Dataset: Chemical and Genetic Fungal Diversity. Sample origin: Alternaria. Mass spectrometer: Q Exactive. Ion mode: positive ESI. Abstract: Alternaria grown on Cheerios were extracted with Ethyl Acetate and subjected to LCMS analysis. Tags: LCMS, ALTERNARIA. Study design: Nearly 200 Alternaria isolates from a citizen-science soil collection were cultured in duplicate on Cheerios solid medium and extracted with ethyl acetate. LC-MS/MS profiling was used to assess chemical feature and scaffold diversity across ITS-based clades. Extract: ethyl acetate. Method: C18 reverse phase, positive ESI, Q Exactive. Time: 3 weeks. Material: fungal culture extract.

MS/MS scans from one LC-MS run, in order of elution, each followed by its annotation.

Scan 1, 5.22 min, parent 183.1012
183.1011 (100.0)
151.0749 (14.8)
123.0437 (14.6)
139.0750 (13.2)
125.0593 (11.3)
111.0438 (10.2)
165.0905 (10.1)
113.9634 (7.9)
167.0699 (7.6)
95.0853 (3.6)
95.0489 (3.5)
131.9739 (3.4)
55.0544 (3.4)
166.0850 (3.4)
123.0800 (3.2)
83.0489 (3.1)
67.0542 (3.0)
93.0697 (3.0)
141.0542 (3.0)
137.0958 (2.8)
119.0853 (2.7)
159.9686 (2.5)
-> Composition C10H15O3+; not identified further. Possibly formed in the source. Confidence 1.00.
Peak formulas, by exact mass: 183.1011 precursor | 167.0699 C9H11O3+ | 165.0905 C10H13O2+ | 151.0749 C9H11O2+ | 141.0542 C7H9O3+ | 139.0750 C8H11O2+ | 137.0958 C9H13O+ | 125.0593 C7H9O2+ | 123.0800 C8H11O+ | 123.0437 C7H7O2+ | 119.0853 C9H11+ | 111.0438 C6H7O2+ | 95.0853 C7H11+ | 95.0489 C6H7O+ | 93.0697 C7H9+ | 83.0489 C5H7O+ | 67.0542 C5H7+ | 55.0544 C4H7+

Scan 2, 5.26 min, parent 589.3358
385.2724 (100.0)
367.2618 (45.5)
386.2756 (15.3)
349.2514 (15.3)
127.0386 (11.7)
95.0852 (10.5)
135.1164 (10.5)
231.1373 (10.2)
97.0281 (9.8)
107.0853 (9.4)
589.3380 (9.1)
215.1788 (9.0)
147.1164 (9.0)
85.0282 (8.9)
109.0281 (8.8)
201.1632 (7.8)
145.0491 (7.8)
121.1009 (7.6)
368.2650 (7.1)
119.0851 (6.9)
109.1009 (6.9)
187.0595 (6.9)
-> C33H49O9+; most likely C33H48O9 as [M+H]+. No structure assigned. Confidence 0.91.
Peak formulas, by exact mass: 589.3380 precursor | 385.2724 C25H37O3+ | 367.2618 C25H35O2+ | 349.2514 C25H33O+ | 231.1373 C15H19O2+ | 215.1788 C16H23+ | 201.1632 C15H21+ | 187.0595 C8H11O5+ | 147.1164 C11H15+ | 145.0491 C6H9O4+ | 135.1164 C10H15+ | 127.0386 C6H7O3+ | 121.1009 C9H13+ | 119.0851 C9H11+ | 109.1009 C8H13+ | 109.0281 C6H5O2+ | 107.0853 C8H11+ | 97.0281 C5H5O2+ | 95.0852 C7H11+ | 85.0282 C4H5O2+

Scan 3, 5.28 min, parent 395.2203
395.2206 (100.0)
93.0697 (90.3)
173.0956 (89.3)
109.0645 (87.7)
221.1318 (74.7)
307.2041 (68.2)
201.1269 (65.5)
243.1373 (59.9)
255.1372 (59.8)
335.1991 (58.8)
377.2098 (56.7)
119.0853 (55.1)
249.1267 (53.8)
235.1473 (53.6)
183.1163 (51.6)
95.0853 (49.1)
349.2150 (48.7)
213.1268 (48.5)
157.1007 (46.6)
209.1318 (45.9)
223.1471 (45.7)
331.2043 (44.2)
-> Composition C25H31O4+; not identified further. Confidence 1.00.
Peak formulas, by exact mass: 395.2206 precursor | 377.2098 C25H29O3+ | 349.2150 C24H29O2+ | 335.1991 C23H27O2+ | 331.2043 C24H27O+ | 307.2041 C22H27O+ | 255.1372 C17H19O2+ | 249.1267 C18H17O+ | 243.1373 C16H19O2+ | 235.1473 C18H19+ | 223.1471 C17H19+ | 221.1318 C17H17+ | 213.1268 C15H17O+ | 209.1318 C16H17+ | 201.1269 C14H17O+ | 183.1163 C14H15+ | 173.0956 C12H13O+ | 157.1007 C12H13+ | 119.0853 C9H11+ | 109.0645 C7H9O+ | 95.0853 C7H11+ | 93.0697 C7H9+

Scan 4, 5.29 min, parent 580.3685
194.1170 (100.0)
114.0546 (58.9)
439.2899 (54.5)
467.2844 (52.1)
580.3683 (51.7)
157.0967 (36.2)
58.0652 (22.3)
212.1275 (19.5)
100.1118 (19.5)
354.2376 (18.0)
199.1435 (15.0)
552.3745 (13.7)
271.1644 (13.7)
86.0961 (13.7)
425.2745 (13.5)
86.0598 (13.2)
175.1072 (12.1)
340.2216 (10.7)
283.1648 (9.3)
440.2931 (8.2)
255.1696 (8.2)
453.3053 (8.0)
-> destruxin B2, C29H49N5O7, [M+H]+, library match (level 2). SMILES O=C1NC(C(C)C)C(=O)N(C)C(C(C)C)C(=O)N(C)C(C)C(=O)NCCC(=O)OC(CC(C)C)C(=O)N2CCCC12. Belongs to Organic acids and derivatives / Peptidomimetics.
Peak formulas, by exact mass: 580.3683 precursor | 467.2844 C23H39N4O6+ | 453.3053 C23H41N4O5+ | 439.2899 C22H39N4O5+ | 354.2376 C18H32N3O4+ | 340.2216 C17H30N3O4+ | 283.1648 C14H23N2O4+ | 271.1644 C13H23N2O4+ | 255.1696 C13H23N2O3+ | 212.1275 C11H18NO3+ | 199.1435 C10H19N2O2+ | 194.1170 C11H16NO2+ | 175.1072 C7H15N2O3+ | 157.0967 C7H13N2O2+ | 114.0546 C5H8NO2+ | 86.0961 C5H12N+ | 86.0598 C4H8NO+ | 58.0652 C3H8N+

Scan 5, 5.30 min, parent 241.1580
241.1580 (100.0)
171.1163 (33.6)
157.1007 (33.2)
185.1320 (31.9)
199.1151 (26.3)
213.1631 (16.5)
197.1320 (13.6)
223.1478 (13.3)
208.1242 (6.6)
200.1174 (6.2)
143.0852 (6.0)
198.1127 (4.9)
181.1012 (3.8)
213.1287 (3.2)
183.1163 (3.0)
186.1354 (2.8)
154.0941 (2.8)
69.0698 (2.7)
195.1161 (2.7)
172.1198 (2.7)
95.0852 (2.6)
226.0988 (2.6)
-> Composition C17H21O+; not identified further. Confidence 1.00.
Peak formulas, by exact mass: 241.1580 precursor | 223.1478 C17H19+ | 213.1631 C16H21+ | 208.1242 C16H16+• | 197.1320 C15H17+ | 195.1161 C15H15+ | 185.1320 C14H17+ | 183.1163 C14H15+ | 181.1012 C14H13+ | 171.1163 C13H15+ | 157.1007 C12H13+ | 143.0852 C11H11+ | 95.0852 C7H11+ | 69.0698 C5H9+

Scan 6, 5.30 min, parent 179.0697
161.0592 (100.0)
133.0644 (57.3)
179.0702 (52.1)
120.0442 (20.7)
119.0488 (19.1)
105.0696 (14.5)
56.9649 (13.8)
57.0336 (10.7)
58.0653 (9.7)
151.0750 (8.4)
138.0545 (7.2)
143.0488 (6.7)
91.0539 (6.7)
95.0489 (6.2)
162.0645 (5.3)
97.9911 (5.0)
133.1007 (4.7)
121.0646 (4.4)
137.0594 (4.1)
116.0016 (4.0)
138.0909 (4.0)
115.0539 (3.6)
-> C10H11O3+; most likely C10H10O3 as [M+H]+. No structure assigned. Confidence 0.85.
Peak formulas, by exact mass: 179.0702 precursor | 161.0592 C10H9O2+ | 151.0750 C9H11O2+ | 143.0488 C10H7O+ | 137.0594 C8H9O2+ | 133.0644 C9H9O+ | 121.0646 C8H9O+ | 119.0488 C8H7O+ | 105.0696 C8H9+ | 95.0489 C6H7O+ | 91.0539 C7H7+ | 57.0336 C3H5O+

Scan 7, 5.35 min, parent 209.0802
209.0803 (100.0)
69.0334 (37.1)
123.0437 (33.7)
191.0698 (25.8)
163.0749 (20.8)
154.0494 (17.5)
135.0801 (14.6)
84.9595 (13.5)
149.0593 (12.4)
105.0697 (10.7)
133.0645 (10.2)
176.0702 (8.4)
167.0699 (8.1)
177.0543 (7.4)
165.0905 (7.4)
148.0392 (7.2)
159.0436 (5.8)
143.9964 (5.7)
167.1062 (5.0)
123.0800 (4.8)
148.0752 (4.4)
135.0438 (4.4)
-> The ion is best explained as C11H13O4+.
Peak formulas, by exact mass: 209.0803 precursor | 191.0698 C11H11O3+ | 177.0543 C10H9O3+ | 167.0699 C9H11O3+ | 165.0905 C10H13O2+ | 163.0749 C10H11O2+ | 159.0436 C10H7O2+ | 149.0593 C9H9O2+ | 135.0801 C9H11O+ | 135.0438 C8H7O2+ | 133.0645 C9H9O+ | 123.0800 C8H11O+ | 123.0437 C7H7O2+ | 105.0697 C8H9+ | 69.0334 C4H5O+

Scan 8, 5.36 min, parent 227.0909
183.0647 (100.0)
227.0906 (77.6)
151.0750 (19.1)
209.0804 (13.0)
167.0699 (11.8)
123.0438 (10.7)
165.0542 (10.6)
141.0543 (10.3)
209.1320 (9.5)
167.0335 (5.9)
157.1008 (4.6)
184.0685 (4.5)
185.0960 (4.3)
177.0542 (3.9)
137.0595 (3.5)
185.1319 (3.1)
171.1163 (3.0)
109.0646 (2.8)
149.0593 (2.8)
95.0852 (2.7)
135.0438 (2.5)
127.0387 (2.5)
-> C11H15O5+; most likely C11H14O5 as [M+H]+. No structure assigned. Confidence 0.97.
Possible structures for C11H14O5 [M+H]+ (probability): pyrenocine B, COc1cc(=O)oc(C)c1C(=O)CC(C)O, p=21% | Isochlamydosporol, COc1cc(=O)oc2c1C(O)OC(C)C2C, p=9% | something else, p=70%
Peak formulas, by exact mass: 227.0906 precursor | 209.0804 C11H13O4+ | 183.0647 C9H11O4+ | 167.0699 C9H11O3+ | 167.0335 C8H7O4+ | 165.0542 C9H9O3+ | 151.0750 C9H11O2+ | 141.0543 C7H9O3+ | 123.0438 C7H7O2+

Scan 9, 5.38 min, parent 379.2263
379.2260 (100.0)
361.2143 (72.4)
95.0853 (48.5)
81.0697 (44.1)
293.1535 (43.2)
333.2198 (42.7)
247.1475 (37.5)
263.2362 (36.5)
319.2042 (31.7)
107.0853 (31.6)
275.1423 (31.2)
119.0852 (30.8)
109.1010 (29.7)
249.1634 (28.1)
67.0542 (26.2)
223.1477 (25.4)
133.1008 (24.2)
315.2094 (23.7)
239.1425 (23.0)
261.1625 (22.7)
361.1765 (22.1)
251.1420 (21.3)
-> Tentative composition C25H31O3+. Confidence 0.86.
Peak formulas, by exact mass: 379.2260 precursor | 361.2143 C25H29O2+ | 333.2198 C24H29O+ | 319.2042 C23H27O+ | 315.2094 C24H27+ | 293.1535 C20H21O2+ | 275.1423 C20H19O+ | 261.1625 C20H21+ | 251.1420 C18H19O+ | 249.1634 C19H21+ | 247.1475 C19H19+ | 239.1425 C17H19O+ | 223.1477 C17H19+ | 133.1008 C10H13+ | 119.0852 C9H11+ | 109.1010 C8H13+ | 107.0853 C8H11+ | 95.0853 C7H11+ | 81.0697 C6H9+ | 67.0542 C5H7+

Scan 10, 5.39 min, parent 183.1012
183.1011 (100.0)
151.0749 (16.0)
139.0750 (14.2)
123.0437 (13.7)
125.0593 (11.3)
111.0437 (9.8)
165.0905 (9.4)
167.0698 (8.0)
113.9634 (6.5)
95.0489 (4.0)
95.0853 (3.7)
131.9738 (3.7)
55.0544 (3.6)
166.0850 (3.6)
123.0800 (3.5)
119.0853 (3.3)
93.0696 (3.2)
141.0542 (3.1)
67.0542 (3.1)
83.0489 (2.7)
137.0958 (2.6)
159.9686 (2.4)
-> Composition C10H15O3+; not identified further. Confidence 1.00.
Peak formulas, by exact mass: 183.1011 precursor | 167.0698 C9H11O3+ | 165.0905 C10H13O2+ | 151.0749 C9H11O2+ | 141.0542 C7H9O3+ | 139.0750 C8H11O2+ | 137.0958 C9H13O+ | 125.0593 C7H9O2+ | 123.0800 C8H11O+ | 123.0437 C7H7O2+ | 119.0853 C9H11+ | 111.0437 C6H7O2+ | 95.0853 C7H11+ | 95.0489 C6H7O+ | 93.0696 C7H9+ | 83.0489 C5H7O+ | 67.0542 C5H7+ | 55.0544 C4H7+

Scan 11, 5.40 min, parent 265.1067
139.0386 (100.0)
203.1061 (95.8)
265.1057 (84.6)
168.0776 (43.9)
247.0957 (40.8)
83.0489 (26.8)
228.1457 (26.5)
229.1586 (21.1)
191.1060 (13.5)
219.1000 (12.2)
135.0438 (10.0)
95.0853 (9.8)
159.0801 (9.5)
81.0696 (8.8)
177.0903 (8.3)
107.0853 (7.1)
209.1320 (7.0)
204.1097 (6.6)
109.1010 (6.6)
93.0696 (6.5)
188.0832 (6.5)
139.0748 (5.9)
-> C14H17O5+; most likely C14H16O5 as [M+H]+. No structure assigned. Confidence 0.94.
Possible structures for C14H16O5 [M+H]+ (probability): COc1cc(C(C)C2OC(=O)C=C2C)oc(=O)c1C, p=31% | something else, p=69%
Peak formulas, by exact mass: 265.1057 precursor | 247.0957 C14H15O4+ | 203.1061 C13H15O2+ | 191.1060 C12H15O2+ | 177.0903 C11H13O2+ | 168.0776 C9H12O3+• | 159.0801 C11H11O+ | 139.0748 C8H11O2+ | 139.0386 C7H7O3+ | 135.0438 C8H7O2+ | 109.1010 C8H13+ | 107.0853 C8H11+ | 95.0853 C7H11+ | 93.0696 C7H9+ | 83.0489 C5H7O+ | 81.0696 C6H9+

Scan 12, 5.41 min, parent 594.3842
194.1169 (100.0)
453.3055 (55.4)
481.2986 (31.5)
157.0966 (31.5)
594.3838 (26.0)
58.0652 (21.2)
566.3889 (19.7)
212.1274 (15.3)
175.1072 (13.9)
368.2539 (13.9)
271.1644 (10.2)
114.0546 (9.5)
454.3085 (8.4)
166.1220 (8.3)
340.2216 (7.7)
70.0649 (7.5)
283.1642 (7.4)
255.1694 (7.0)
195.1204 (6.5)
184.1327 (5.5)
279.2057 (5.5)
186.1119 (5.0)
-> C30H52N5O7+; most likely C30H51N5O7 as [M+H]+. No structure assigned. Class: Peptidomimetics. Confidence 1.00.
Possible structures for C30H51N5O7 [M+H]+ (probability): Destruxin B, CCC(C)C1N=C(O)C2CCCN2C(=O)C(CC(C)C)OC(=O)CCN=C(O)C(C)N(C)C(=O)C(C(C)C)N(C)C1=O, p=11% | Bursaphelocide-B, CCC(C)C1N=C(O)C2CCCN2C(=O)C(C(C)CC)OC(=O)CCN=C(O)C(C)N(C)C(=O)C(C(C)C)N(C)C1=O, p=4% | something else, p=85%
Peak formulas, by exact mass: 594.3838 precursor | 566.3889 C29H52N5O6+ | 453.3055 C23H41N4O5+ | 368.2539 C19H34N3O4+ | 340.2216 C17H30N3O4+ | 283.1642 C14H23N2O4+ | 279.2057 C16H27N2O2+ | 271.1644 C13H23N2O4+ | 255.1694 C13H23N2O3+ | 212.1274 C11H18NO3+ | 194.1169 C11H16NO2+ | 186.1119 C9H16NO3+ | 184.1327 C10H18NO2+ | 175.1072 C7H15N2O3+ | 166.1220 C10H16NO+ | 157.0966 C7H13N2O2+ | 114.0546 C5H8NO2+ | 70.0649 C4H8N+ | 58.0652 C3H8N+

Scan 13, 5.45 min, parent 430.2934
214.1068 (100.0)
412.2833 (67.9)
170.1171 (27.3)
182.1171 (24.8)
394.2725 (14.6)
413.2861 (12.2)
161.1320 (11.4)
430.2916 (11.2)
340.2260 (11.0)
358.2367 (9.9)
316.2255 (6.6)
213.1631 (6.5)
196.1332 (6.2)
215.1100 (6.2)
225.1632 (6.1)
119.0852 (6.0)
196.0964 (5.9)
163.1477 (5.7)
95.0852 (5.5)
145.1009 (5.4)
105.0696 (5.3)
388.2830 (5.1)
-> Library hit: CCC(C)c1c(O)c(C(=O)C2C3C(C)CC(C)CC3C=CC2C2(C)OC2C)c(O)n1C; C26H39NO4; [M+H]+.
Peak formulas, by exact mass: 430.2916 precursor | 412.2833 C26H38NO3+ | 394.2725 C26H36NO2+ | 388.2830 C24H38NO3+ | 358.2367 C22H32NO3+ (*C1C=CC2CC(C)CC(C)C2C1C(=O)c1c(O)c(C(C)CC)n(C)c1O) | 340.2260 C22H30NO2+ | 316.2255 C20H30NO2+ | 225.1632 C17H21+ | 214.1068 C10H16NO4+ | 213.1631 C16H21+ | 196.1332 C11H18NO2+ | 196.0964 C10H14NO3+ (*C(=O)c1c(O)c(C(C)CC)n(C)c1O) | 182.1171 C10H16NO2+ | 170.1171 C9H16NO2+ (*c1c(O)c(C(C)CC)n(C)c1O) | 163.1477 C12H19+ | 161.1320 C12H17+ | 145.1009 C11H13+ | 119.0852 C9H11+ | 105.0696 C8H9+ | 95.0852 C7H11+

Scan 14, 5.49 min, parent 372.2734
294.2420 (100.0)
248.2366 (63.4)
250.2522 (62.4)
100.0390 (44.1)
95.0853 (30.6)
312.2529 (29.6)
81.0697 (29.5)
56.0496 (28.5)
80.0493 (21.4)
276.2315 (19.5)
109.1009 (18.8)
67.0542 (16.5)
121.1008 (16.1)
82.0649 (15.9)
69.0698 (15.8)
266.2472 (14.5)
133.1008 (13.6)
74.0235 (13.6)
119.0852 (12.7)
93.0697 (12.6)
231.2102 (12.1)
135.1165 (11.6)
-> Composition C20H38NO5+; not identified further. Class: Carboxylic acids and derivatives. Confidence 0.99.
Peak formulas, by exact mass: 312.2529 C18H34NO3+ | 294.2420 C18H32NO2+ | 276.2315 C18H30NO+ | 266.2472 C17H32NO+ | 250.2522 C17H32N+ | 248.2366 C17H30N+ | 231.2102 C17H27+ | 135.1165 C10H15+ | 133.1008 C10H13+ | 121.1008 C9H13+ | 119.0852 C9H11+ | 109.1009 C8H13+ | 100.0390 C4H6NO2+ | 95.0853 C7H11+ | 93.0697 C7H9+ | 82.0649 C5H8N+ | 81.0697 C6H9+ | 80.0493 C5H6N+ | 74.0235 C2H4NO2+ | 69.0698 C5H9+ | 67.0542 C5H7+ | 56.0496 C3H6N+

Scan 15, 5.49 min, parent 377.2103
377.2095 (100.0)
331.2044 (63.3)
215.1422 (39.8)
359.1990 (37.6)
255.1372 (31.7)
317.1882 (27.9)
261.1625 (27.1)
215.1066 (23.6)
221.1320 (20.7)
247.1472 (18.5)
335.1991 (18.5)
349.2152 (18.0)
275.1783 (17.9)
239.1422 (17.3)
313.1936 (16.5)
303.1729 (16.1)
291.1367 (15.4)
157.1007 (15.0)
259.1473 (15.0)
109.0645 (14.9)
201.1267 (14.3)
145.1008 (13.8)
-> Composition C25H29O3+; not identified further. Confidence 0.99.
Peak formulas, by exact mass: 377.2095 precursor | 359.1990 C25H27O2+ | 349.2152 C24H29O2+ | 335.1991 C23H27O2+ | 331.2044 C24H27O+ | 317.1882 C23H25O+ | 313.1936 C24H25+ | 303.1729 C22H23O+ | 291.1367 C20H19O2+ | 275.1783 C21H23+ | 261.1625 C20H21+ | 259.1473 C20H19+ | 255.1372 C17H19O2+ | 247.1472 C19H19+ | 239.1422 C17H19O+ | 221.1320 C17H17+ | 215.1422 C15H19O+ | 215.1066 C14H15O2+ | 201.1267 C14H17O+ | 157.1007 C12H13+ | 145.1008 C11H13+ | 109.0645 C7H9O+

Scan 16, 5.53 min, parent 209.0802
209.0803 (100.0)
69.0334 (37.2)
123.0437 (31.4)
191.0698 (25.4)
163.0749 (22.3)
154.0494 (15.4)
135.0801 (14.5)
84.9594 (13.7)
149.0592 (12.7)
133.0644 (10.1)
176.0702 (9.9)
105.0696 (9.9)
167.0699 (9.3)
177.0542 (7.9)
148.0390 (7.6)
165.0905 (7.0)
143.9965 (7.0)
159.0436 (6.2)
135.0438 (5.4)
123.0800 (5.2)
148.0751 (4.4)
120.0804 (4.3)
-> The ion is best explained as C11H13O4+.
Peak formulas, by exact mass: 209.0803 precursor | 191.0698 C11H11O3+ | 177.0542 C10H9O3+ | 167.0699 C9H11O3+ | 165.0905 C10H13O2+ | 163.0749 C10H11O2+ | 159.0436 C10H7O2+ | 149.0592 C9H9O2+ | 135.0801 C9H11O+ | 135.0438 C8H7O2+ | 133.0644 C9H9O+ | 123.0800 C8H11O+ | 123.0437 C7H7O2+ | 105.0696 C8H9+ | 69.0334 C4H5O+

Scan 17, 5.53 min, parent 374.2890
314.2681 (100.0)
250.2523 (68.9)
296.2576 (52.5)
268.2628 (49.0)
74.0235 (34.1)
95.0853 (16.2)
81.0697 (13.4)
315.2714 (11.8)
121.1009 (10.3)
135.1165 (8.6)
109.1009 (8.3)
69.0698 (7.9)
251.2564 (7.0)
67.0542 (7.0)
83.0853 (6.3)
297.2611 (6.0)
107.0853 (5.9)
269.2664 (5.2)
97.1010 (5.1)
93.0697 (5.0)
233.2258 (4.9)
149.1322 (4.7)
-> C20H40NO5+; most likely C20H39NO5 as [M+H]+. No structure assigned. Class: Carboxylic acids and derivatives. Confidence 0.96.
Possible structures for C20H39NO5 [M+H]+ (probability): CCCCCCCCCCCCCC(CC(O)C(N)C(=O)O)OC(C)=O (in silico), p=12% | something else, p=88%
Peak formulas, by exact mass: 314.2681 C18H36NO3+ | 296.2576 C18H34NO2+ | 268.2628 C17H34NO+ | 250.2523 C17H32N+ | 233.2258 C17H29+ | 149.1322 C11H17+ | 135.1165 C10H15+ | 121.1009 C9H13+ | 109.1009 C8H13+ | 107.0853 C8H11+ | 97.1010 C7H13+ | 95.0853 C7H11+ | 93.0697 C7H9+ | 83.0853 C6H11+ | 81.0697 C6H9+ | 74.0235 C2H4NO2+ | 69.0698 C5H9+ | 67.0542 C5H7+

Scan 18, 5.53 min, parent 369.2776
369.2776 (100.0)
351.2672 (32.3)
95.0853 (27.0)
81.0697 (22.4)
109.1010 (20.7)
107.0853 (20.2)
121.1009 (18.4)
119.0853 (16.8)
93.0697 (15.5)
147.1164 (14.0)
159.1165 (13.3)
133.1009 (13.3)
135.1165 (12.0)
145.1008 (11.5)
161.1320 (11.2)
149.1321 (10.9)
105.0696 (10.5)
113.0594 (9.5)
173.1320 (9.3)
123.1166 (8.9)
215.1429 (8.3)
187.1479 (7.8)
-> Composition C25H37O2+; not identified further. Confidence 1.00.
Peak formulas, by exact mass: 369.2776 precursor | 351.2672 C25H35O+ | 215.1429 C15H19O+ | 187.1479 C14H19+ | 173.1320 C13H17+ | 161.1320 C12H17+ | 159.1165 C12H15+ | 149.1321 C11H17+ | 147.1164 C11H15+ | 145.1008 C11H13+ | 135.1165 C10H15+ | 133.1009 C10H13+ | 123.1166 C9H15+ | 121.1009 C9H13+ | 119.0853 C9H11+ | 113.0594 C6H9O2+ | 109.1010 C8H13+ | 107.0853 C8H11+ | 105.0696 C8H9+ | 95.0853 C7H11+ | 93.0697 C7H9+ | 81.0697 C6H9+

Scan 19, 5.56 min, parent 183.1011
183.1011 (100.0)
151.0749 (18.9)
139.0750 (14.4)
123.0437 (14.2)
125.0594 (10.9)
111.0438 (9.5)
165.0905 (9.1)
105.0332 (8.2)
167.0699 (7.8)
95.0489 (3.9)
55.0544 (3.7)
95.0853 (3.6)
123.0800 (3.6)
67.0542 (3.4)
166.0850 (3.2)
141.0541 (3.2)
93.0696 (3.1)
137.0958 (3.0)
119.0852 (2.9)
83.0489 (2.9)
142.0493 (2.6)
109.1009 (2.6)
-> Composition C10H15O3+; not identified further. Confidence 1.00.
Peak formulas, by exact mass: 183.1011 precursor | 167.0699 C9H11O3+ | 165.0905 C10H13O2+ | 151.0749 C9H11O2+ | 141.0541 C7H9O3+ | 139.0750 C8H11O2+ | 137.0958 C9H13O+ | 125.0594 C7H9O2+ | 123.0800 C8H11O+ | 123.0437 C7H7O2+ | 119.0852 C9H11+ | 111.0438 C6H7O2+ | 109.1009 C8H13+ | 105.0332 C7H5O+ | 95.0853 C7H11+ | 95.0489 C6H7O+ | 93.0696 C7H9+ | 83.0489 C5H7O+ | 67.0542 C5H7+ | 55.0544 C4H7+

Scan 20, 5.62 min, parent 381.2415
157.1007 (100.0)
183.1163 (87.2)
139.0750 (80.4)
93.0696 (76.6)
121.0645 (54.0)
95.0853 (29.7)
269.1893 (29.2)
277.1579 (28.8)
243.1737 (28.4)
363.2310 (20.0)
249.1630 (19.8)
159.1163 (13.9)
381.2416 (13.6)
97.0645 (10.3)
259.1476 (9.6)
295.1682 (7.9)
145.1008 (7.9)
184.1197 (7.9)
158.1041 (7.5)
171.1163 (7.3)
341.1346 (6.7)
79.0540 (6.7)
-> Composition C25H33O3+; not identified further. Confidence 0.99.
Peak formulas, by exact mass: 381.2416 precursor | 363.2310 C25H31O2+ | 295.1682 C20H23O2+ | 277.1579 C20H21O+ | 269.1893 C19H25O+ | 249.1630 C19H21+ | 243.1737 C17H23O+ | 183.1163 C14H15+ | 171.1163 C13H15+ | 159.1163 C12H15+ | 157.1007 C12H13+ | 145.1008 C11H13+ | 139.0750 C8H11O2+ | 121.0645 C8H9O+ | 97.0645 C6H9O+ | 95.0853 C7H11+ | 93.0696 C7H9+ | 79.0540 C6H7+
